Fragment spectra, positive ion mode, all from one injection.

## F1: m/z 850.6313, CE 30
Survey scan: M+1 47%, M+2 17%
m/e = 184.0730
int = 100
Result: Likely formula C49H88NO8P ([M+H]+, ion C49H89NO8P+). (p = 0.93). Retention 14.5 min.
Peaks: 184.0730 C5H15NO4P+

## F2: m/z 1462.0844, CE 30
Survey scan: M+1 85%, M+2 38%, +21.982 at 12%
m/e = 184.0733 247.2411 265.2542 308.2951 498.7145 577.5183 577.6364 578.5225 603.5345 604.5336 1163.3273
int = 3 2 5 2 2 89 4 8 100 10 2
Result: Unassigned. Retention 13.9 min.

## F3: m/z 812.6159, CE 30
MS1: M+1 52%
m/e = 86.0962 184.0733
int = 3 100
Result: [M+H]+ of PC 38:3, C46H86NO8P. (p = 0.96). Retention 14.5 min.
Peaks: 184.0733 C5H15NO4P+

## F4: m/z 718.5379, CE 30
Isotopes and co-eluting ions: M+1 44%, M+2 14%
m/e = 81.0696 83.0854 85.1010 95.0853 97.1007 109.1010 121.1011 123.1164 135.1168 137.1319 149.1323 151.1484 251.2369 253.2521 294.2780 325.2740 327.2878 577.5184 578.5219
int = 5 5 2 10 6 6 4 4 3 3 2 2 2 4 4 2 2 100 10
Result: Level 3: PE 34:1 | C39H76NO8P | [M+H]+. Only the total of carbons and double bonds is known. Retention 14.4 min.
Peaks: 81.0696 C6H9+ | 83.0854 C6H11+ | 95.0853 C7H11+ | 97.1007 C7H13+ | 109.1010 C8H13+ | 121.1011 C9H13+ | 253.2521 C17H33O+ | 577.5184 C37H69O4+ (loss of C2H8NO4P)

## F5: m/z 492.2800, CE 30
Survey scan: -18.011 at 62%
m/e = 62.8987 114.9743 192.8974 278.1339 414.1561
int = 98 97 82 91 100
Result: Unknown. Retention 14.1 min.

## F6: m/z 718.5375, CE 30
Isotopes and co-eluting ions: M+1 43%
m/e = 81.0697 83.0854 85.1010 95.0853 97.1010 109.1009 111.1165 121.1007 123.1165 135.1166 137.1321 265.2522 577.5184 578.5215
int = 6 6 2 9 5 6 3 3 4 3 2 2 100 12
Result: phosphatidylethanolamine; PE 34:1; C39H76NO8P; [M+H]+. Sum composition; the individual chains are not resolved. Retention 13.9 min.
Peaks: 81.0697 C6H9+ | 83.0854 C6H11+ | 95.0853 C7H11+ | 97.1010 C7H13+ | 109.1009 C8H13+ | 123.1165 C9H15+ | 577.5184 C37H69O4+ (loss of C2H8NO4P)

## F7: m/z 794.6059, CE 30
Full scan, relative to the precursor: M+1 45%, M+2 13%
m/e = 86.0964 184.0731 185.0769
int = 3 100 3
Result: Level 3: PC O-38:5 | C46H84NO7P | [M+H]+. Sum composition; the individual chains are not resolved. Retention 14.0 min.
Peaks: 184.0731 C5H15NO4P+

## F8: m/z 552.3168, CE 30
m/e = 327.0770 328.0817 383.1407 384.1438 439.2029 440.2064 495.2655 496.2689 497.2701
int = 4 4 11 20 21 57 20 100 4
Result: Unassigned. Retention 14.3 min.

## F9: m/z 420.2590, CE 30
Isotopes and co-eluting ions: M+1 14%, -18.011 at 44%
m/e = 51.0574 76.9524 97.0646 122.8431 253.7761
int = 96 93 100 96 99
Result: Unknown. Retention 14.1 min.

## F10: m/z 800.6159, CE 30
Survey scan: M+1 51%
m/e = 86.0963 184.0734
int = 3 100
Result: Likely formula C45H86NO8P ([M+H]+, ion C45H87NO8P+). Class: Glycerophospholipids. (p = 0.98). Retention 14.3 min.
Peaks: 184.0734 C5H15NO4P+

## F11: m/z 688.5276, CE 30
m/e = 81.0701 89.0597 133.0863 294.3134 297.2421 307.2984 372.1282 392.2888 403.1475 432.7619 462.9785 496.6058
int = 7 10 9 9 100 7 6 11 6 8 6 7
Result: Composition C38H75NO7P+; not identified further. Class: Glycerophospholipids. (p = 0.94). Retention 14.5 min.
Peaks: 81.0701 C6H9+ | 297.2421 C18H33O3+ | 307.2984 C21H39O+

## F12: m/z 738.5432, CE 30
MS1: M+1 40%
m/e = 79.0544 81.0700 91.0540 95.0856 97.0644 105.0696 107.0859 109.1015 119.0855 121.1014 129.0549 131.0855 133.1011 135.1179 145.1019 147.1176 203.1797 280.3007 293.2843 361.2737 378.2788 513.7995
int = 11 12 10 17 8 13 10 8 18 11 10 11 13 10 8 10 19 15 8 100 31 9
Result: Composition C42H77NO7P+; not identified further. Class: Glycerophospholipids. (p = 1.00). Retention 14.1 min.
Peaks: 79.0544 C6H7+ | 81.0700 C6H9+ | 91.0540 C7H7+ | 95.0856 C7H11+ | 97.0644 C6H9O+ | 105.0696 C8H9+ | 107.0859 C8H11+ | 109.1015 C8H13+ | 119.0855 C9H11+ | 121.1014 C9H13+ | 129.0549 C6H9O3+ | 131.0855 C10H11+ | 133.1011 C10H13+ | 203.1797 C15H23+ | 361.2737 C23H37O3+ | 378.2788 C26H36NO+

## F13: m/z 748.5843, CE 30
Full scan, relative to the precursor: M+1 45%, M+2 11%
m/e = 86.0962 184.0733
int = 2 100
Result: Likely formula C41H82NO8P ([M+H]+, ion C41H83NO8P+). Class: Glycerophospholipids. (p = 0.99). Retention 13.9 min.
Peaks: 184.0733 C5H15NO4P+

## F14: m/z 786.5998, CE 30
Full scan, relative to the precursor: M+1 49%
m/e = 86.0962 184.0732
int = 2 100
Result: Composition C44H85NO8P+; not identified further. Class: Glycerophospholipids. (p = 1.00). Retention 14.1 min.
Peaks: 184.0732 C5H15NO4P+

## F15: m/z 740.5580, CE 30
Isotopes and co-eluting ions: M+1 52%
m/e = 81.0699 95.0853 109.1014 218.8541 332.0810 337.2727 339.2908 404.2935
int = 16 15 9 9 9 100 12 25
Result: Composition C42H79NO7P+; not identified further. Class: Glycerophospholipids. (p = 0.99). Retention 14.5 min.
Peaks: 81.0699 C6H9+ | 95.0853 C7H11+ | 109.1014 C8H13+ | 337.2727 C21H37O3+ | 339.2908 C24H37N+• | 404.2935 C28H38NO+

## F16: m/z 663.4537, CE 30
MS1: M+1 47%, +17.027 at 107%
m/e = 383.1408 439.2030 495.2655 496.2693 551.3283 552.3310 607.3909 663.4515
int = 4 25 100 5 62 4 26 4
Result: Putatively Tris(2,4-di-tert-butylphenyl)phosphate (C42H63O4P, [M+H]+): CC(C)(C)c1ccc(OP(=O)(Oc2ccc(C(C)(C)C)cc2C(C)(C)C)Oc2ccc(C(C)(C)C)cc2C(C)(C)C)c(C(C)(C)C)c1. Belongs to Organic acids and derivatives / Organic phosphoric acids and derivatives. Retention 14.3 min.
Peaks: 383.1408 C22H24O4P+ | 439.2030 C26H32O4P+ | 495.2655 C30H40O4P+ (loss of C12H24) | 551.3283 C34H48O4P+ (loss of C8H16) | 607.3909 C38H56O4P+ (loss of C4H8) | 663.4515 C42H64O4P+ precursor

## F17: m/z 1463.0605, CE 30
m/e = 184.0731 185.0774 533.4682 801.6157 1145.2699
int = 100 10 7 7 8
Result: Unassigned. Retention 14.2 min.

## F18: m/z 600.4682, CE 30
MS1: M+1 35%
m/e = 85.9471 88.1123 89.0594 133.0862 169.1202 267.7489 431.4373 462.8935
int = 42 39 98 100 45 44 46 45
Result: Composition C30H66NO10+; not identified further. (p = 0.94). Retention 14.0 min.
Peaks: 89.0594 C4H9O2+ | 133.0862 C6H13O3+

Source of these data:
Sample origin: Caenorhabditis elegans
Instrument: Thermo Orbitrap ID-X Tribrid
Run details: medium: NGM plates with OP50, 51 mM NaCl; genotype: osm-8(dr170) ptr-23(dr180) double mutant; method: positive mode lipidomics, C18; material: whole worms (day 1 adults); time: day 1 adult; sample source: C.Elegans tissue
Project: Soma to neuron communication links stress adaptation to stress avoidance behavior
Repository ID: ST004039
